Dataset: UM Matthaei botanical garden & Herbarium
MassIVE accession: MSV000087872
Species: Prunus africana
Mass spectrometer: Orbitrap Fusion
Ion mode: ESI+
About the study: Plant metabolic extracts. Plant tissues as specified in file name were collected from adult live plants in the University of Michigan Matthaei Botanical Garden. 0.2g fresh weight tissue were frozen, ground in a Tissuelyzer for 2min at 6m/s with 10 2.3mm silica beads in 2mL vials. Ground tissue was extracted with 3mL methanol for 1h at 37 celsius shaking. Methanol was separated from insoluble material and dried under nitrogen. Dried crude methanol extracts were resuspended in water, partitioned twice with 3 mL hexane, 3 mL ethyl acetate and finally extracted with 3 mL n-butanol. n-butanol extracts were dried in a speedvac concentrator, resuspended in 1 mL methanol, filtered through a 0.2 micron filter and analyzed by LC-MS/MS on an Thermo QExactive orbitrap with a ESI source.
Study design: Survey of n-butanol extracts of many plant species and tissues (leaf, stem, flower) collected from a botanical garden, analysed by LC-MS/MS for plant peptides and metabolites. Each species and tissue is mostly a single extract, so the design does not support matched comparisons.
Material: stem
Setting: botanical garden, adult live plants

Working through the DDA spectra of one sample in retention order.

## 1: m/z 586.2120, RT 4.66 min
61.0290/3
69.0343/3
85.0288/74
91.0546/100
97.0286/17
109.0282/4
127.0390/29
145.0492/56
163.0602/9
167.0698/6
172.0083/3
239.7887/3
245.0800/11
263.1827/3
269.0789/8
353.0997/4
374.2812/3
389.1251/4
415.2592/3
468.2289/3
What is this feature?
Likely formula C26H32O14 ([M+NH4]+, ion C26H36NO14+).
Assigned peaks: 245.0800: C14H13O4+; 167.0698: C9H11O3+; 163.0602: C6H11O5+; 145.0492: C6H9O4+; 127.0390: C6H7O3+; 109.0282: C6H5O2+; 97.0286: C5H5O2+; 91.0546: C7H7+; 85.0288: C4H5O2+

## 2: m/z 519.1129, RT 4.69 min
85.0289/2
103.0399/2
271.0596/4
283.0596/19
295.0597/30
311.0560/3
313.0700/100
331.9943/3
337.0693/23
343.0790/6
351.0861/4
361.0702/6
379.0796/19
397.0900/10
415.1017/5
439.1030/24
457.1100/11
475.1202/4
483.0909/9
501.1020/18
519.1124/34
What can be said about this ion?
Likely formula C24H22O13 ([M+H]+, ion C24H23O13+).
Assigned peaks: 519.1124: C24H23O13+ precursor; 501.1020: C24H21O12+ loss of H2O; 483.0909: C24H19O11+ loss of 2 H2O; 439.1030: C23H19O9+ loss of CH4O4; 415.1017: C21H19O9+; 361.0702: C21H13O6+; 351.0861: C20H15O6+; 313.0700: C17H13O6+; 295.0597: C17H11O5+; 283.0596: C16H11O5+

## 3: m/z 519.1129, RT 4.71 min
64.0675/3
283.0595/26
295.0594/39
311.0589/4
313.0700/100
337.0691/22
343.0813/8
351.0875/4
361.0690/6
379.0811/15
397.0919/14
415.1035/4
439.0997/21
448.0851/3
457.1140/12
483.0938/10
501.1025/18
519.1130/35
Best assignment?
Likely formula C24H22O13 ([M+H]+, ion C24H23O13+).
Assigned peaks: 519.1130: C24H23O13+ precursor; 501.1025: C24H21O12+ loss of H2O; 483.0938: C24H19O11+ loss of 2 H2O; 457.1140: C23H21O10+ loss of CH2O3; 397.0919: C21H17O8+; 379.0811: C21H15O7+; 343.0813: C18H15O7+; 313.0700: C17H13O6+; 295.0594: C17H11O5+; 283.0595: C16H11O5+

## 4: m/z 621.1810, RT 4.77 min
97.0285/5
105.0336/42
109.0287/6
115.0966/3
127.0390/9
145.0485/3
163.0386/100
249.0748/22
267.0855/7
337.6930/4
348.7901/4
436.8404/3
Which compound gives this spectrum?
Likely formula C29H32O15 ([M+H]+, ion C29H33O15+).
Assigned peaks: 267.0855: C13H15O6+; 163.0386: C9H7O3+; 127.0390: C6H7O3+; 109.0287: C6H5O2+; 105.0336: C7H5O+; 97.0285: C5H5O2+

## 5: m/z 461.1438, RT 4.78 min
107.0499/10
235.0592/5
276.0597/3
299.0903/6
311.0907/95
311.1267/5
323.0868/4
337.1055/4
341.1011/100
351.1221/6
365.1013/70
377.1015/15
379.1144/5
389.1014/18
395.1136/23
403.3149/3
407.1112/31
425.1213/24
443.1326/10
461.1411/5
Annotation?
Likely formula C23H24O10 ([M+H]+, ion C23H25O10+).
Assigned peaks: 461.1411: C23H25O10+ precursor; 443.1326: C23H23O9+ loss of H2O; 395.1136: C22H19O7+ loss of CH6O3; 389.1014: C23H17O6+ loss of H8O4; 377.1015: C22H17O6+ loss of CH8O4; 365.1013: C21H17O6+ loss of C2H8O4; 351.1221: C21H19O5+; 341.1011: C19H17O6+; 311.0907: C18H15O5+; 107.0499: C7H7O+

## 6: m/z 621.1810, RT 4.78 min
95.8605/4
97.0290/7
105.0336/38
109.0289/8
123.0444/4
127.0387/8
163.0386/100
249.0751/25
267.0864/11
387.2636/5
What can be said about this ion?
Likely formula C29H32O15 ([M+H]+, ion C29H33O15+).
Assigned peaks: 267.0864: C13H15O6+; 249.0751: C13H13O5+; 163.0386: C9H7O3+; 127.0387: C6H7O3+; 109.0289: C6H5O2+; 105.0336: C7H5O+; 97.0290: C5H5O2+

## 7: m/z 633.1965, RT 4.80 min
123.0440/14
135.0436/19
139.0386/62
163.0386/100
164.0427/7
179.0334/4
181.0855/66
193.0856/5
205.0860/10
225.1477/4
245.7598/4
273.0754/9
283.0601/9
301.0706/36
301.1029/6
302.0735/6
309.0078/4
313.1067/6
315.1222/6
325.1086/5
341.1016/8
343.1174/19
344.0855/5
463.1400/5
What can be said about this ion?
Likely formula C34H32O12 ([M+H]+, ion C34H33O12+).
Assigned peaks: 463.1400: C26H23O8+; 343.1174: C19H19O6+; 341.1016: C19H17O6+; 315.1222: C18H19O5+; 313.1067: C18H17O5+; 301.0706: C16H13O6+; 283.0601: C16H11O5+; 273.0754: C15H13O5+; 205.0860: C12H13O3+; 193.0856: C11H13O3+; 181.0855: C10H13O3+; 179.0334: C9H7O4+; 163.0386: C9H7O3+; 139.0386: C7H7O3+; 135.0436: C8H7O2+; 123.0440: C7H7O2+

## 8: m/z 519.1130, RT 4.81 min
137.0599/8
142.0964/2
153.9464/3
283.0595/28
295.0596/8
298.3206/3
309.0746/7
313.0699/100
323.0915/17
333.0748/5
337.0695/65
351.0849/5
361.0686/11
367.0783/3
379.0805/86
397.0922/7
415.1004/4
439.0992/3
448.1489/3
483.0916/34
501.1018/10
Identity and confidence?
Likely formula C24H22O13 ([M+H]+, ion C24H23O13+).
Assigned peaks: 501.1018: C24H21O12+ loss of H2O; 483.0916: C24H19O11+ loss of 2 H2O; 397.0922: C21H17O8+; 379.0805: C21H15O7+; 333.0748: C20H13O5+; 323.0915: C19H15O5+; 313.0699: C17H13O6+; 295.0596: C17H11O5+; 283.0595: C16H11O5+; 137.0599: C8H9O2+

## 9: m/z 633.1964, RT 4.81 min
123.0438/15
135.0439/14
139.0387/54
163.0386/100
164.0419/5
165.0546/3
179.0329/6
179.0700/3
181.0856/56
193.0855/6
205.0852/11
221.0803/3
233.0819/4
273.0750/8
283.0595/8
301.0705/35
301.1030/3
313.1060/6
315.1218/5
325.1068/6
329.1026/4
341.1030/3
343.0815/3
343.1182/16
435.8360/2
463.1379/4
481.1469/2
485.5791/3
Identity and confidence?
Likely formula C34H32O12 ([M+H]+, ion C34H33O12+).
Assigned peaks: 463.1379: C26H23O8+; 343.1182: C19H19O6+; 329.1026: C18H17O6+; 325.1068: C19H17O5+; 315.1218: C18H19O5+; 301.0705: C16H13O6+; 283.0595: C16H11O5+; 273.0750: C15H13O5+; 205.0852: C12H13O3+; 193.0855: C11H13O3+; 181.0856: C10H13O3+; 163.0386: C9H7O3+; 139.0387: C7H7O3+; 135.0439: C8H7O2+; 123.0438: C7H7O2+

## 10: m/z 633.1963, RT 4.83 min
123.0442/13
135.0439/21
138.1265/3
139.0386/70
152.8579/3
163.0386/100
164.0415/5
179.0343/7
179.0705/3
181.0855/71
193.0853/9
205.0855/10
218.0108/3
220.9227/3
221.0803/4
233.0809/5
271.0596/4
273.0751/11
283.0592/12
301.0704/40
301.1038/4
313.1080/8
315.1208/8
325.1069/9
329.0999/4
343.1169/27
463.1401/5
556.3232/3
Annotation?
Likely formula C34H32O12 ([M+H]+, ion C34H33O12+).
Assigned peaks: 463.1401: C26H23O8+; 343.1169: C19H19O6+; 325.1069: C19H17O5+; 313.1080: C18H17O5+; 301.0704: C16H13O6+; 273.0751: C15H13O5+; 233.0809: C13H13O4+; 205.0855: C12H13O3+; 193.0853: C11H13O3+; 181.0855: C10H13O3+; 179.0343: C9H7O4+; 163.0386: C9H7O3+; 139.0386: C7H7O3+; 135.0439: C8H7O2+; 123.0442: C7H7O2+

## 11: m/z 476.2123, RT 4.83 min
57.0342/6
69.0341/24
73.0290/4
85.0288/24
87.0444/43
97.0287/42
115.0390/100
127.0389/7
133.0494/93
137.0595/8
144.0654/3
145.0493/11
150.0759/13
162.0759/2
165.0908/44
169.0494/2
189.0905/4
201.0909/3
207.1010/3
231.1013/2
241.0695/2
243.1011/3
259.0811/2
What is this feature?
Level 3: related to the [M+NH4]+ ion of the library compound, CC(C)=CCc1cc(OC2OC(COC3OCC(O)(CO)C3O)C(O)C(O)C2O)ccc1O, with -CH2 (-14.0157 Da). (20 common, 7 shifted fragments) That gives C21H30O11 ([M+NH4]+). Probably one CH2 fewer (demethylated form or lower homolog); the site is not known. The scaffold is a hypothesis.
Assigned peaks: 259.0811: C11H15O7+; 243.1011: C15H15O3+; 231.1013: C14H15O3+; 207.1010: C12H15O3+; 189.0905: C12H13O2+; 169.0494: C8H9O4+; 165.0908: C10H13O2+; 150.0759: C5H12NO4+; 145.0493: C6H9O4+; 133.0494: C5H9O4+; 127.0389: C6H7O3+; 115.0390: C5H7O3+; 97.0287: C5H5O2+; 87.0444: C4H7O2+; 85.0288: C4H5O2+; 73.0290: C3H5O2+; 69.0341: C4H5O+; 57.0342: C3H5O+

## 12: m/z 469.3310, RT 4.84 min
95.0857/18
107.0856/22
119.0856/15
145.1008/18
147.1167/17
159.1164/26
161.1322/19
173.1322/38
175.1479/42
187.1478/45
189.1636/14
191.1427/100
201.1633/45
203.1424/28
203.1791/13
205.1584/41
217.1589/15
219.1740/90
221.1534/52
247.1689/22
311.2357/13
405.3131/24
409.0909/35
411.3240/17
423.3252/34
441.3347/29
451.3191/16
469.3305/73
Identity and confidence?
Ion formula C30H45O4+; adduct and structure open. Likely class: Prenol lipids.
Assigned peaks: 469.3305: C30H45O4+ precursor; 423.3252: C29H43O2+ loss of CH2O2; 247.1689: C16H23O2+; 221.1534: C14H21O2+; 219.1740: C15H23O+; 217.1589: C15H21O+; 205.1584: C14H21O+; 203.1791: C15H23+; 203.1424: C14H19O+; 201.1633: C15H21+; 191.1427: C13H19O+; 189.1636: C14H21+; 187.1478: C14H19+; 175.1479: C13H19+; 173.1322: C13H17+; 161.1322: C12H17+; 159.1164: C12H15+; 147.1167: C11H15+; 145.1008: C11H13+; 119.0856: C9H11+; 107.0856: C8H11+; 95.0857: C7H11+
